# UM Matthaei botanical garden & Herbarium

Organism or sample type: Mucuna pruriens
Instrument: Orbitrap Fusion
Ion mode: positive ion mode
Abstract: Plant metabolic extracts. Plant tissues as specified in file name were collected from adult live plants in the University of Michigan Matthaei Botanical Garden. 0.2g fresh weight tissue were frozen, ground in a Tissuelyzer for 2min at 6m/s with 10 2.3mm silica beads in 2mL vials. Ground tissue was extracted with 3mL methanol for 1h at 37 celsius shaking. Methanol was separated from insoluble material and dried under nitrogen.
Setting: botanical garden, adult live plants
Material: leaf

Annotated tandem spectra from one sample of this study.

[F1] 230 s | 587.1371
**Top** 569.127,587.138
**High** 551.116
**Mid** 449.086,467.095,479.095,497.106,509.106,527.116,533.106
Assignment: Formula C26H28O14, ion [M+Na]+. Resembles Schaftoside (O=c1cc(-c2ccc(O)cc2)oc2c(C3OCC(O)C(O)C3O)c(O)c(C3OC(CO)C(O)C(O)C3O)c(O)c12) but not peak for peak; possibly an isomer. The spectrum does not separate it from Isoschaftoside (O=c1cc(-c2ccc(O)cc2)oc2c(C3OC(CO)C(O)C(O)C3O)c(O)c(C3OCC(O)C(O)C3O)c(O)c12). (Phenylpropanoids and polyketides / Flavonoids).
Annotated peaks: 449.086 C22H18NaO9+ | 467.095 C22H20NaO10+ | 479.095 C23H20NaO10+ | 497.106 C23H22NaO11+ | 509.106 C24H22NaO11+ | 527.116 C24H24NaO12+ | 569.127 C26H26NaO13+ | 587.138 C26H28NaO14+ precursor

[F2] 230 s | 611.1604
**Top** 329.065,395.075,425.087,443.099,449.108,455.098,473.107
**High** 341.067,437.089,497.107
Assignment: The ion is C27H31O16+. (p = 1.00).
Annotated peaks: 341.067 C18H13O7+ | 443.099 C22H19O10+ | 449.108 C21H21O11+ | 473.107 C23H21O11+ | 497.107 C25H21O11+

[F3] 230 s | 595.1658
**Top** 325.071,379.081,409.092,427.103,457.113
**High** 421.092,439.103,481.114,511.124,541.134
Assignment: [M+H]+ of Vicenin 2 (C27H30O15); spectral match. O=c1cc(-c2ccc(O)cc2)oc2c(C3OC(CO)C(O)C(O)C3O)c(O)c(C3OC(CO)C(O)C(O)C3O)c(O)c12. Compound class: Flavonoids.
Annotated peaks: 325.071 C18H13O6+ | 427.103 C22H19O9+ | 457.113 C23H21O10+ | 481.114 C25H21O10+ | 511.124 C26H23O11+ | 541.134 C27H25O12+
